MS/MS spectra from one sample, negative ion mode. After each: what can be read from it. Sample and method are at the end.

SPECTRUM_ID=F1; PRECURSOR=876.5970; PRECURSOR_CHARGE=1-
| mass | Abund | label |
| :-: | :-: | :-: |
| 78.957 | 137 |  |
| 139.112 | 54 | C9H15O- |
| 168.042 | 84 | C4H11NO4P- |
| 171.102 | 345 | C9H15O3- |
| 185.117 | 66 | C10H17O3- |
| 201.112 | 52 | C10H17O4- |
| 211.133 | 68 |  |
| 224.069 | 60 | C7H15NO5P- |
| 283.264 | 913 | C18H35O2- |
| 284.267 | 48 |  |
| 293.213 | 161 | C18H29O3- |
| 311.223 | 999 | C18H31O4- |
| 508.340 | 68 | C25H51NO7P- |
| 802.560 | 265 | C43H81NO10P- (loss of C3H6O2) |
ID: Ion C46H87NO12P-, likely [M+CH3COO]- of C44H84NO10P; structure open. Class: Glycerophospholipids. tR 2.9 min. CE 32.5.

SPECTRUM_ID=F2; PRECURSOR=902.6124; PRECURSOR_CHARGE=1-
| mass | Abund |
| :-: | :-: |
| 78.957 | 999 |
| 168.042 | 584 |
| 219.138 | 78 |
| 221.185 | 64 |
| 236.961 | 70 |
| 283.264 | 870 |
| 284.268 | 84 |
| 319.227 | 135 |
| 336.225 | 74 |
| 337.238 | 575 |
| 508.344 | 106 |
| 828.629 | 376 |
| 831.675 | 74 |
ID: Not annotated. tR 2.9 min. CE 32.5.

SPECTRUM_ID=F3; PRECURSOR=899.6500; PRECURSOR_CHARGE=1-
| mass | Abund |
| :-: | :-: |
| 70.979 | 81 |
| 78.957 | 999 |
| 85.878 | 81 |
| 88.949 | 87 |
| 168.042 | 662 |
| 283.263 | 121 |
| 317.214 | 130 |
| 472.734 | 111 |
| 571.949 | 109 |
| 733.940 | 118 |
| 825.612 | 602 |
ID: No confident match or formula. tR 2.9 min. CE 32.5.

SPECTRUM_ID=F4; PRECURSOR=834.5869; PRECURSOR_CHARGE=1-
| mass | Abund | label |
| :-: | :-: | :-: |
| 59.012 | 111 |  |
| 155.106 | 49 |  |
| 168.042 | 51 | C4H11NO4P- |
| 255.233 | 517 | C16H31O2- |
| 279.233 | 82 | C18H31O2- |
| 295.228 | 43 | C18H31O3- |
| 297.243 | 999 | C18H33O3- |
| 760.548 | 92 | C41H79NO9P- (loss of C3H6O2) |
ID: Ion C44H85NO11P-, likely [M+CH3COO]- of C42H82NO9P; structure open. Class: Glycerophospholipids. tR 2.9 min. CE 32.5.

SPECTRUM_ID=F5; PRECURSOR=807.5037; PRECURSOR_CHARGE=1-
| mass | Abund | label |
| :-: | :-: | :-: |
| 65.093 | 126 |  |
| 78.958 | 435 |  |
| 152.994 | 362 |  |
| 209.807 | 166 |  |
| 241.012 | 476 | C6H10O8P- |
| 253.218 | 456 |  |
| 255.233 | 999 | C16H31O2- |
| 292.751 | 156 |  |
| 315.041 | 138 |  |
| 446.463 | 148 |  |
| 603.427 | 152 |  |
ID: Fragments are those of a phosphatidylinositol. Mass fits PI 16:0_16:1, C41H77O13P, as [M-H]-. tR 2.9 min. CE 32.5.

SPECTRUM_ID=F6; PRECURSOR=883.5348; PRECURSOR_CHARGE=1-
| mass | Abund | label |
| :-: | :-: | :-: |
| 78.958 | 716 |  |
| 96.968 | 106 |  |
| 137.877 | 60 |  |
| 152.995 | 314 | C3H6O5P- |
| 154.887 | 69 |  |
| 168.042 | 237 | C8H8O4-• |
| 223.001 | 170 | C6H8O7P- |
| 241.012 | 946 | C6H10O8P- |
| 255.234 | 123 |  |
| 281.248 | 999 | C18H33O2- |
| 297.039 | 101 |  |
| 303.233 | 691 | C20H31O2- |
| 334.258 | 72 |  |
| 417.240 | 148 | C21H38O6P- |
| 579.293 | 185 | C27H48O11P- |
| 618.010 | 78 |  |
| 750.178 | 92 |  |
| 809.622 | 95 |  |
| 883.534 | 458 | C47H80O13P- precursor |
ID: Head-group and chain ions give phosphatidylinositol: PI 18:1_20:4, C47H81O13P, [M-H]-. Chain lengths come from the fragments; sn-positions and double-bond positions are open. tR 3.0 min. CE 32.5.

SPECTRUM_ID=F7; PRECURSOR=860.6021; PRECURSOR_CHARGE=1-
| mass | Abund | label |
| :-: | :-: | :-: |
| 78.957 | 161 |  |
| 152.995 | 63 | C3H6O5P- |
| 168.042 | 135 | C4H11NO4P- |
| 171.101 | 213 |  |
| 195.138 | 41 |  |
| 224.070 | 68 | C7H15NO5P- |
| 255.234 | 100 |  |
| 277.217 | 386 | C18H29O2- |
| 281.248 | 61 | C18H33O2- |
| 283.264 | 802 | C18H35O2- |
| 284.267 | 41 |  |
| 293.212 | 77 | C18H29O3- |
| 294.216 | 74 |  |
| 295.228 | 999 | C18H31O3- |
| 786.559 | 183 |  |
ID: Ion C46H87NO11P-, likely [M+CH3COO]- of C44H84NO9P; structure open. tR 3.0 min. CE 32.5.

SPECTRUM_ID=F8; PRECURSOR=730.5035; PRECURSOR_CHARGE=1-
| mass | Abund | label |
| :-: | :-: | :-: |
| 140.011 | 42 | C2H7NO4P- |
| 255.233 | 430 | C16H31O2- |
| 295.228 | 999 | C18H31O3- |
ID: Lipid PE 34:2;O (C39H74NO9P, [M-H]-); chains and positions are not fixed. tR 3.0 min. CE 32.5.

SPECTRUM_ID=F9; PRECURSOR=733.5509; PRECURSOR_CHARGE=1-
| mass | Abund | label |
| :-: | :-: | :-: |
| 59.012 | 77 |  |
| 78.957 | 984 |  |
| 168.042 | 999 | C4H11NO4P- |
| 659.514 | 553 | C36H72N2O6P- (loss of C3H6O2) |
ID: Lipid SM 32:1;O2 (C37H75N2O6P, [M+CH3COO]-); chains and positions are not fixed. tR 3.0 min. CE 32.5.

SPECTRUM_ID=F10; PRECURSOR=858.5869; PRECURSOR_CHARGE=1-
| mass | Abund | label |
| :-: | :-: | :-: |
| 78.957 | 127 |  |
| 168.042 | 113 | C4H11NO4P- |
| 185.117 | 54 | C10H17O3- |
| 224.069 | 46 | C7H15NO5P- |
| 281.249 | 75 | C18H33O2- |
| 283.264 | 617 | C18H35O2- |
| 293.212 | 999 | C18H29O3- |
| 295.227 | 72 | C18H31O3- |
| 307.228 | 154 | C19H31O3- |
| 508.340 | 45 | C25H51NO7P- |
| 784.540 | 86 |  |
ID: Lipid PC 36:3;O (C44H82NO9P, [M+CH3COO]-); chains and positions are not fixed. tR 3.0 min. CE 32.5.

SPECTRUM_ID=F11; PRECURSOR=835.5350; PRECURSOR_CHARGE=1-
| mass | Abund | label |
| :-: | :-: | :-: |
| 78.957 | 381 |  |
| 96.968 | 111 |  |
| 152.995 | 472 | C3H6O5P- |
| 223.001 | 158 | C6H8O7P- |
| 241.012 | 748 | C6H10O8P- |
| 253.218 | 168 | C16H29O2- |
| 255.233 | 959 | C16H31O2- |
| 256.238 | 51 |  |
| 259.023 | 42 |  |
| 281.248 | 999 | C18H33O2- |
| 283.264 | 313 | C18H35O2- |
| 284.267 | 75 |  |
| 297.039 | 64 | C16H9O6- |
| 297.245 | 138 |  |
| 298.247 | 82 |  |
| 391.224 | 134 | C19H36O6P- |
| 419.257 | 53 |  |
| 553.280 | 54 |  |
| 835.532 | 426 | C43H80O13P- precursor |
ID: Lipid: PI 16:0_18:1 (C43H81O13P, [M-H]-). tR 3.0 min. CE 32.5.

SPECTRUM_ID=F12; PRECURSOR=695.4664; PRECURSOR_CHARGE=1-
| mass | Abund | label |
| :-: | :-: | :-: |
| 78.957 | 282 |  |
| 96.968 | 45 |  |
| 152.995 | 484 | C3H6O5P- |
| 255.233 | 999 | C16H31O2- |
| 303.233 | 172 | C20H31O2- |
| 391.225 | 95 | C19H36O6P- |
| 409.234 | 50 |  |
ID: Level 3: PA 16:0_20:4 | C39H69O8P | [M-H]-. tR 3.0 min. CE 32.5.

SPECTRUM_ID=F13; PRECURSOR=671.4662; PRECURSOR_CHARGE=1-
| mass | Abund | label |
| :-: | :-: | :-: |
| 78.957 | 350 |  |
| 96.968 | 46 |  |
| 152.995 | 530 | C3H6O5P- |
| 255.233 | 999 | C16H31O2- |
| 279.233 | 321 | C18H31O2- |
| 391.225 | 104 | C19H36O6P- |
| 409.237 | 52 |  |
ID: PA 16:0_18:2, C37H69O8P, [M-H]-; phosphatidic acid by its class-specific fragments. tR 3.0 min. CE 32.5.

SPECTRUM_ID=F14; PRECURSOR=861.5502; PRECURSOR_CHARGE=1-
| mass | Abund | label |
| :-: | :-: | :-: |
| 78.957 | 343 |  |
| 96.968 | 92 |  |
| 152.995 | 289 | C3H6O5P- |
| 223.001 | 153 | C6H8O7P- |
| 241.012 | 630 | C6H10O8P- |
| 259.022 | 61 | C6H12O9P- |
| 279.233 | 879 | C18H31O2- |
| 281.248 | 186 | C18H33O2- |
| 283.264 | 999 | C18H35O2- |
| 284.268 | 44 |  |
| 295.228 | 168 | C18H31O3- |
| 296.231 | 116 |  |
| 297.038 | 57 | C9H14O9P- |
| 419.256 | 159 | C21H40O6P- |
| 581.309 | 98 | C27H50O11P- |
| 861.551 | 364 | C45H82O13P- precursor |
ID: Lipid: PI 18:0_18:2 (C45H83O13P, [M-H]-). Double-bond positions are not determined. tR 3.1 min. CE 32.5.

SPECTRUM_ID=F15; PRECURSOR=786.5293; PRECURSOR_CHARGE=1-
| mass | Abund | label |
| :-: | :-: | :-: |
| 78.957 | 383 |  |
| 96.968 | 54 |  |
| 152.995 | 613 | C3H6O5P- |
| 279.233 | 349 | C18H31O2- |
| 281.248 | 419 | C18H33O2- |
| 283.264 | 999 | C18H35O2- |
| 415.224 | 41 | C21H36O6P- |
| 417.240 | 76 | C21H38O6P- |
| 419.257 | 198 | C21H40O6P- |
| 437.267 | 74 | C21H42O7P- |
| 699.498 | 64 | C39H72O8P- (loss of C3H5NO2) |
ID: Fragments are those of a phosphatidylserine. Mass fits PS 36:2, C42H78NO10P, as [M-H]-. tR 3.1 min. CE 32.5.

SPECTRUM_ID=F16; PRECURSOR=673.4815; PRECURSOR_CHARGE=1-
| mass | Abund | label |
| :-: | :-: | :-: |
| 78.957 | 326 |  |
| 96.968 | 43 |  |
| 152.995 | 505 | C3H6O5P- |
| 255.233 | 999 | C16H31O2- |
| 281.248 | 362 | C18H33O2- |
| 391.225 | 120 | C19H36O6P- |
| 409.236 | 57 | C19H38O7P- |
ID: PA 16:0_18:1, C37H71O8P, [M-H]-; phosphatidic acid by its class-specific fragments. Double-bond positions are not determined. tR 3.1 min. CE 32.5.

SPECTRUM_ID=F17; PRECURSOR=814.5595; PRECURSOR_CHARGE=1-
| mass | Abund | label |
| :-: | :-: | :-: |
| 59.012 | 178 |  |
| 78.957 | 108 |  |
| 152.995 | 106 | C3H6O5P- |
| 168.042 | 67 | C4H11NO4P- |
| 253.217 | 355 | C16H29O2- |
| 255.233 | 225 | C16H31O2- |
| 277.217 | 389 | C18H29O2- |
| 279.233 | 999 | C18H31O2- |
| 283.264 | 101 | C18H35O2- |
| 284.267 | 87 |  |
| 305.248 | 60 | C20H33O2- |
ID: Lipid: PC 34:3 (C42H78NO8P, [M+CH3COO]-). tR 3.1 min. CE 32.5.

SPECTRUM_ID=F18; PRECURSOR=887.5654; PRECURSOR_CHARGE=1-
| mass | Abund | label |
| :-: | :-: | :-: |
| 78.957 | 704 |  |
| 96.968 | 132 |  |
| 152.994 | 331 |  |
| 168.042 | 380 | C8H8O4-• |
| 223.000 | 133 | C6H8O7P- |
| 241.012 | 647 | C6H10O8P- |
| 259.023 | 45 | C6H12O9P- |
| 283.264 | 999 | C18H35O2- |
| 297.037 | 102 | C9H14O9P- |
| 305.248 | 792 | C20H33O2- |
| 419.257 | 170 | C21H40O6P- |
| 581.310 | 140 | C27H50O11P- |
| 812.648 | 53 |  |
| 813.643 | 320 |  |
| 887.567 | 515 | C47H84O13P- precursor |
ID: phosphatidylinositol; PI 18:0_20:3; C47H85O13P; [M-H]-. tR 3.1 min. CE 32.5.

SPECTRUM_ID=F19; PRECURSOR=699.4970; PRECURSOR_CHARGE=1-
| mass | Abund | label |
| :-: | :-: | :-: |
| 78.957 | 362 |  |
| 96.968 | 49 |  |
| 152.995 | 620 | C3H6O5P- |
| 255.233 | 74 | C16H31O2- |
| 279.233 | 313 | C18H31O2- |
| 281.249 | 560 | C18H33O2- |
| 283.264 | 999 | C18H35O2- |
| 419.257 | 117 | C21H40O6P- |
ID: [M-H]- of PA 36:2, C39H73O8P (rule-based lipid annotation). Sum composition; the individual chains are not resolved. tR 3.1 min. CE 32.5.

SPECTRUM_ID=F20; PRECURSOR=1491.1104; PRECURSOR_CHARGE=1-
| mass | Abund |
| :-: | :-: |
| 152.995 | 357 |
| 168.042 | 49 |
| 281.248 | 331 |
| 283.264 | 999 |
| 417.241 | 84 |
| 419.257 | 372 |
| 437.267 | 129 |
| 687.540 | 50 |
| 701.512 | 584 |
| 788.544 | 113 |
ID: Unassigned. tR 3.1 min. CE 32.5.

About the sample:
Source: Homo sapiens
Mass spectrometer: Thermo Q Exactive Orbitrap
Preparation in this study: 10 uL whole blood extracted with 90 uL cold methanol, vortexed, centrifuged. Reversed-phase C18 (Kinetex), Q Exactive Orbitrap, positive and negative modes, full MS 125-1500 m/z, top 10 data-dependent MS2.
Sample metadata: clinical group: healthy control; material: whole blood; method: reversed-phase C18, negative mode; extract: methanol; disease state: Healthy control
Project: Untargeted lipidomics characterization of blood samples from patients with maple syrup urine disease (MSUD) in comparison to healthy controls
